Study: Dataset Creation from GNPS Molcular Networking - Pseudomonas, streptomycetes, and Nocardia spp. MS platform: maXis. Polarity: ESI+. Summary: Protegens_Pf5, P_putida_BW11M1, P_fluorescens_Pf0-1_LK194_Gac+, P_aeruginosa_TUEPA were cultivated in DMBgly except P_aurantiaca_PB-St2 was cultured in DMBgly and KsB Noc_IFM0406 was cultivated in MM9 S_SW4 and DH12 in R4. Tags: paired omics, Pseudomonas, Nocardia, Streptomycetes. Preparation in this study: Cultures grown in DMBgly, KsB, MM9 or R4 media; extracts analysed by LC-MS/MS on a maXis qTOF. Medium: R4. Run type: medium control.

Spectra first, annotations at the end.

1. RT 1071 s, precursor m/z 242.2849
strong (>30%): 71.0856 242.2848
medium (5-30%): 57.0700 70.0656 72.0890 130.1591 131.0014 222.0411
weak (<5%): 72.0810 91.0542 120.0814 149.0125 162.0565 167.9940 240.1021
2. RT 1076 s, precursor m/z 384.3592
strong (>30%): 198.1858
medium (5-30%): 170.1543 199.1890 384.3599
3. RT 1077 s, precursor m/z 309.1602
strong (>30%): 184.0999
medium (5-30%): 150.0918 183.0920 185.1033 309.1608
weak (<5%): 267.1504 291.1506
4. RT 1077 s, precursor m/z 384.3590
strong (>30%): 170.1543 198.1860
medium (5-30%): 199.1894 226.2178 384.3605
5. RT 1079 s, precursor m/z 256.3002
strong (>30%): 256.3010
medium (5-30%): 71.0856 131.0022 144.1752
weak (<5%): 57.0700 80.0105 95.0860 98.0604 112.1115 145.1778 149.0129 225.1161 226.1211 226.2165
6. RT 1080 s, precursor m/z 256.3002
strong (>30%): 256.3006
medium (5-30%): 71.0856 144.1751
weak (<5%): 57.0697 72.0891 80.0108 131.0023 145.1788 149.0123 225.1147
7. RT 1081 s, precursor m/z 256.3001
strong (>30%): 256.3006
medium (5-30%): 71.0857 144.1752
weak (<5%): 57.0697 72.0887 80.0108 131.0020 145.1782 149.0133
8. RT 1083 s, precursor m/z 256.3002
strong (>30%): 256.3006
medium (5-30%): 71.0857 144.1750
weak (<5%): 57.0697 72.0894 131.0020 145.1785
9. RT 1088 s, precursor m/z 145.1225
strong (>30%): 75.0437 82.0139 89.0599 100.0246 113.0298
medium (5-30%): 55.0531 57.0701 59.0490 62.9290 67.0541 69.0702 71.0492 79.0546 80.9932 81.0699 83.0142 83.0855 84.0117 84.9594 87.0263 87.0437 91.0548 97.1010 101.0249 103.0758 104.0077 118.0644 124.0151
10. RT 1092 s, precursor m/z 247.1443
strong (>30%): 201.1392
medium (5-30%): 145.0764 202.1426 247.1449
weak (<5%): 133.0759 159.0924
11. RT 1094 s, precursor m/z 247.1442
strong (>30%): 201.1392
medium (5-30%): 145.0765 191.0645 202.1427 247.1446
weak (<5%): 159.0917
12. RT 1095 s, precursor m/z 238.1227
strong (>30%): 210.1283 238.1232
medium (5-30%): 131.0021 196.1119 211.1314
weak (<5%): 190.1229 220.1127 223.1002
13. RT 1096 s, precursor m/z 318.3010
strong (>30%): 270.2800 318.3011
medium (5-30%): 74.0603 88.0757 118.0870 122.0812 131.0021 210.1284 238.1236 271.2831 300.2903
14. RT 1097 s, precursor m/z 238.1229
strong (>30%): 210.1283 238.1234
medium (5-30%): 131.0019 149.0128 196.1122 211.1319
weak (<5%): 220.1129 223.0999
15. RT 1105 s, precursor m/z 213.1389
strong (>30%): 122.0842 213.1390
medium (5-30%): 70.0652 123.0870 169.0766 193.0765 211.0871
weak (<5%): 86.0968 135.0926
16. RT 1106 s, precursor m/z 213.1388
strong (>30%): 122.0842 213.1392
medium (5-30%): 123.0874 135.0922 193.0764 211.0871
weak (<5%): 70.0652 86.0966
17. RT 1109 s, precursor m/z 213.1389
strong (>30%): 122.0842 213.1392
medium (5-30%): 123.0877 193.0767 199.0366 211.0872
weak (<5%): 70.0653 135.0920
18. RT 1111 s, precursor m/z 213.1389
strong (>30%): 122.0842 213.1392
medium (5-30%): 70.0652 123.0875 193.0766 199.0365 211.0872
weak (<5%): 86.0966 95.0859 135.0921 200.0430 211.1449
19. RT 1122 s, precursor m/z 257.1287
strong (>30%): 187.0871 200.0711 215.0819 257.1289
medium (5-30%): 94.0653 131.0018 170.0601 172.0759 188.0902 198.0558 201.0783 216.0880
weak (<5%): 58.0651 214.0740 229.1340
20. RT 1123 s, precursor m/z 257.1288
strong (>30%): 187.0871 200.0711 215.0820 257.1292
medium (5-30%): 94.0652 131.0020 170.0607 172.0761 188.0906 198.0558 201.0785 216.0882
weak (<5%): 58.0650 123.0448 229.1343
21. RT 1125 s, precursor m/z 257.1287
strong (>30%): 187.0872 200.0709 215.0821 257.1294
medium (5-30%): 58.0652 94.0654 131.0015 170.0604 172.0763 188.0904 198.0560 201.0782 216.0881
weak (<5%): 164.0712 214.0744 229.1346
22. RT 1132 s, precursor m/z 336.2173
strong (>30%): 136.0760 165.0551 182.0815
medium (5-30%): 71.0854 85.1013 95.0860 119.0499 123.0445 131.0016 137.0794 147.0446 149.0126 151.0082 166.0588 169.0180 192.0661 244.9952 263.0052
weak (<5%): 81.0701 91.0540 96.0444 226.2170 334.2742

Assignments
1 (242.2849): Composition C16H36N+; not identified further. Class: Organonitrogen compounds.
Peak formulas, by exact mass: 57.0700 = C4H9+ loss of C12H27N; 71.0856 = C5H11+ loss of C11H25N; 72.0810 = C4H10N+ loss of C12H26; 130.1591 = C8H20N+ loss of C8H16; 242.2848 = precursor
2 (384.3592): Likely formula C22H45N3O2 ([M+H]+, ion C22H46N3O2+). Class: Fatty Acyls.
Peak formulas, by exact mass: 170.1543 = C10H20NO+; 198.1858 = C12H24NO+ loss of C10H22N2O; 384.3599 = precursor
Chance of each structure for C22H45N3O2 [M+H]+: CCCCCCCCCC(=O)NCCNCCNC(=O)CCCCCCC (in silico) 12%; something else 88%
3 (309.1602): Likely formula C19H20N2O2 ([M+H]+, ion C19H21N2O2+).
Peak formulas, by exact mass: 150.0918 = C9H12NO+ loss of C10H9NO; 183.0920 = C12H11N2+ loss of C7H10O2; 184.0999 = C12H12N2+•; 267.1504 = C17H19N2O+ loss of C2H2O; 291.1506 = C19H19N2O+ loss of H2O; 309.1608 = precursor
4 (384.3590): Likely formula C22H45N3O2 ([M+H]+, ion C22H46N3O2+). Class: Fatty Acyls.
Peak formulas, by exact mass: 170.1543 = C10H20NO+; 198.1860 = C12H24NO+ loss of C10H22N2O; 226.2178 = C14H28NO+ loss of C8H18N2O; 384.3605 = precursor
Chance of each structure for C22H45N3O2 [M+H]+: CCCCCCCCCC(=O)NCCNCCNC(=O)CCCCCCC (in silico) 12%; something else 88%
5 (256.3002): Composition C17H38N+; not identified further. Class: Organonitrogen compounds.
Peak formulas, by exact mass: 57.0700 = C4H9+ loss of C13H29N; 71.0856 = C5H11+ loss of C12H27N; 144.1752 = C9H22N+ loss of C8H16; 256.3010 = precursor
6 (256.3002): Composition C17H38N+; not identified further. Class: Organonitrogen compounds.
Peak formulas, by exact mass: 57.0697 = C4H9+ loss of C13H29N; 71.0856 = C5H11+ loss of C12H27N; 144.1751 = C9H22N+ loss of C8H16; 256.3006 = precursor
7 (256.3001): Composition C17H38N+; not identified further. Class: Organonitrogen compounds.
Peak formulas, by exact mass: 57.0697 = C4H9+ loss of C13H29N; 71.0857 = C5H11+ loss of C12H27N; 144.1752 = C9H22N+ loss of C8H16; 256.3006 = precursor
8 (256.3002): Composition C17H38N+; not identified further. Class: Organonitrogen compounds.
Peak formulas, by exact mass: 57.0697 = C4H9+ loss of C13H29N; 71.0857 = C5H11+ loss of C12H27N; 144.1750 = C9H22N+ loss of C8H16; 256.3006 = precursor
9 (145.1225): Likely formula C8H16O2 ([M+H]+, ion C8H17O2+).
Peak formulas, by exact mass: 57.0701 = C4H9+ loss of C4H8O2; 59.0490 = C3H7O+ loss of C5H10O; 67.0541 = C5H7+ loss of C3H10O2; 69.0702 = C5H9+ loss of C3H8O2; 71.0492 = C4H7O+ loss of C4H10O; 75.0437 = C3H7O2+ loss of C5H10; 79.0546 = C6H7+ loss of C2H10O2; 81.0699 = C6H9+ loss of C2H8O2; 83.0855 = C6H11+ loss of C2H6O2; 87.0437 = C4H7O2+ loss of C4H10; 97.1010 = C7H13+ loss of CH4O2; 103.0758 = C5H11O2+ loss of C3H6
Chance of each structure for C8H16O2 [M+H]+: octanoate, CCCCCCCC(=O)O 14%; 6-Methylheptanoic acid, CC(C)CCCCC(=O)O 7%; 5-Methylheptanoic acid, CCC(C)CCCC(=O)O 3%; something else 76%
10 (247.1443): Composition C14H19N2O2+; not identified further. Class: Carboxylic acids and derivatives.
Peak formulas, by exact mass: 133.0759 = C8H9N2+ loss of C6H10O2; 145.0764 = C9H9N2+ loss of C5H10O2; 159.0924 = C10H11N2+ loss of C4H8O2; 201.1392 = C13H17N2+ loss of CH2O2; 247.1449 = precursor
11 (247.1442): Composition C14H19N2O2+; not identified further. Class: Carboxylic acids and derivatives.
Peak formulas, by exact mass: 145.0765 = C9H9N2+ loss of C5H10O2; 159.0917 = C10H11N2+ loss of C4H8O2; 201.1392 = C13H17N2+ loss of CH2O2; 247.1446 = precursor
12 (238.1227): Ion formula probably C16H16NO+.
Peak formulas, by exact mass: 196.1119 = C14H14N+ loss of C2H2O; 210.1283 = C15H16N+ loss of CO; 220.1127 = C16H14N+ loss of H2O; 238.1232 = precursor
13 (318.3010): Composition C18H40NO3+; not identified further.
Peak formulas, by exact mass: 74.0603 = C3H8NO+; 88.0757 = C4H10NO+; 118.0870 = C5H12NO2+; 122.0812 = C4H12NO3+ loss of C14H28; 270.2800 = C17H36NO+ loss of CH4O2; 300.2903 = C18H38NO2+ loss of H2O; 318.3011 = precursor
Chance of each structure for C18H39NO3 [M+H]+: N,N-bis(2-hydroxyethyl)tetradecan-1-amine oxide, CCCCCCCCCCCCCC[N+]([O-])(CCO)CCO 27%; something else 73%
14 (238.1229): Ion formula probably C16H16NO+.
Peak formulas, by exact mass: 196.1122 = C14H14N+ loss of C2H2O; 210.1283 = C15H16N+ loss of CO; 220.1129 = C16H14N+ loss of H2O; 238.1234 = precursor
15 (213.1389): Likely formula C14H16N2 ([M+H]+, ion C14H17N2+). Class: Pyridines and derivatives.
Peak formulas, by exact mass: 70.0652 = C4H8N+ loss of C10H9N; 86.0968 = C5H12N+ loss of C9H5N; 122.0842 = C7H10N2+•; 135.0926 = C8H11N2+ loss of C6H6; 169.0766 = C11H9N2+ loss of C3H8; 213.1390 = precursor
Chance of each structure for C14H16N2 [M+H]+: 6-methyl-2-(2-phenylethyl)pyridin-3-amine, Cc1ccc(N)c(CCc2ccccc2)n1 16%; 4-methyl-2-(2-phenylethyl)pyridin-3-amine, Cc1ccnc(CCc2ccccc2)c1N 3%; something else 81%
16 (213.1388): Likely formula C14H16N2 ([M+H]+, ion C14H17N2+). Class: Pyridines and derivatives.
Peak formulas, by exact mass: 70.0652 = C4H8N+ loss of C10H9N; 86.0966 = C5H12N+ loss of C9H5N; 122.0842 = C7H10N2+•; 135.0922 = C8H11N2+ loss of C6H6; 213.1392 = precursor
Chance of each structure for C14H16N2 [M+H]+: 6-methyl-2-(2-phenylethyl)pyridin-3-amine, Cc1ccc(N)c(CCc2ccccc2)n1 16%; 4-methyl-2-(2-phenylethyl)pyridin-3-amine, Cc1ccnc(CCc2ccccc2)c1N 3%; something else 81%
17 (213.1389): Likely formula C14H16N2 ([M+H]+, ion C14H17N2+). Class: Pyridines and derivatives.
Peak formulas, by exact mass: 70.0653 = C4H8N+ loss of C10H9N; 122.0842 = C7H10N2+•; 135.0920 = C8H11N2+ loss of C6H6; 213.1392 = precursor
Chance of each structure for C14H16N2 [M+H]+: 6-methyl-2-(2-phenylethyl)pyridin-3-amine, Cc1ccc(N)c(CCc2ccccc2)n1 16%; 4-methyl-2-(2-phenylethyl)pyridin-3-amine, Cc1ccnc(CCc2ccccc2)c1N 3%; something else 81%
18 (213.1389): Likely formula C14H16N2 ([M+H]+, ion C14H17N2+). Class: Pyridines and derivatives.
Peak formulas, by exact mass: 70.0652 = C4H8N+ loss of C10H9N; 86.0966 = C5H12N+ loss of C9H5N; 95.0859 = C7H11+ loss of C7H6N2; 122.0842 = C7H10N2+•; 135.0921 = C8H11N2+ loss of C6H6; 213.1392 = precursor
Chance of each structure for C14H16N2 [M+H]+: 6-methyl-2-(2-phenylethyl)pyridin-3-amine, Cc1ccc(N)c(CCc2ccccc2)n1 16%; 4-methyl-2-(2-phenylethyl)pyridin-3-amine, Cc1ccnc(CCc2ccccc2)c1N 3%; something else 81%
19 (257.1287): C15H16N2O2, seen as [M+H]+. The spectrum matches IPPD-Q, CC(C)NC1=CC(=O)C(Nc2ccccc2)=CC1=O (MSI level 2).
Peak formulas, by exact mass: 58.0651 = C3H8N+ loss of C12H9NO2; 94.0653 = C6H8N+ (*Nc1ccccc1); 170.0601 = C11H8NO+ loss of C4H9NO; 172.0759 = C11H10NO+ loss of C4H7NO; 187.0871 = C11H11N2O+ loss of C4H6O; 198.0558 = C12H8NO2+ (*C1=CC(=O)C(Nc2ccccc2)=CC1=O); 200.0711 = C12H10NO2+ (*C1=CC(=O)C(Nc2ccccc2)=CC1=O); 201.0783 = C12H11NO2+•; 215.0819 = C12H11N2O2+ loss of C3H6; 229.1340 = C14H17N2O+ loss of CO; 257.1289 = precursor
20 (257.1288): [M+H]+, C15H16N2O2, CC(C)NC1=CC(=O)C(Nc2ccccc2)=CC1=O, IPPD-Q [level 2].
Peak formulas, by exact mass: 58.0650 = C3H8N+ loss of C12H9NO2; 94.0652 = C6H8N+ (*Nc1ccccc1); 123.0448 = C7H7O2+ loss of C8H10N2; 170.0607 = C11H8NO+ loss of C4H9NO; 172.0761 = C11H10NO+ loss of C4H7NO; 187.0871 = C11H11N2O+ loss of C4H6O; 198.0558 = C12H8NO2+ (*C1=CC(=O)C(Nc2ccccc2)=CC1=O); 200.0711 = C12H10NO2+ (*C1=CC(=O)C(Nc2ccccc2)=CC1=O); 201.0785 = C12H11NO2+•; 215.0820 = C12H11N2O2+ loss of C3H6; 229.1343 = C14H17N2O+ loss of CO; 257.1292 = precursor
21 (257.1287): Level 2: IPPD-Q | C15H16N2O2 | [M+H]+ | CC(C)NC1=CC(=O)C(Nc2ccccc2)=CC1=O.
Peak formulas, by exact mass: 58.0652 = C3H8N+ loss of C12H9NO2; 94.0654 = C6H8N+ (*Nc1ccccc1); 164.0712 = C9H10NO2+ (*C1=CC(=O)C(NC(C)C)=CC1=O); 170.0604 = C11H8NO+ loss of C4H9NO; 172.0763 = C11H10NO+ loss of C4H7NO; 187.0872 = C11H11N2O+ loss of C4H6O; 198.0560 = C12H8NO2+ (*C1=CC(=O)C(Nc2ccccc2)=CC1=O); 200.0709 = C12H10NO2+ (*C1=CC(=O)C(Nc2ccccc2)=CC1=O); 201.0782 = C12H11NO2+•; 215.0821 = C12H11N2O2+ loss of C3H6; 229.1346 = C14H17N2O+ loss of CO; 257.1294 = precursor
22 (336.2173): [M+H]+ of C19H29NO4. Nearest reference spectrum C10:0 N-Acyl Tyrosine, CCCCCCCCCC(=O)NC(Cc1ccc(O)cc1)C(=O)O; the fit is partial, so an isomer is as likely.
Peak formulas, by exact mass: 71.0854 = C5H11+; 81.0701 = C6H9+; 85.1013 = C6H13+; 91.0540 = C7H7+; 95.0860 = C7H11+; 119.0499 = C8H7O+; 123.0445 = C7H7O2+; 136.0760 = C8H10NO+; 147.0446 = C9H7O2+ loss of C10H23NO2; 165.0551 = C9H9O3+ loss of C10H21NO; 182.0815 = C9H12NO3+ loss of C10H18O
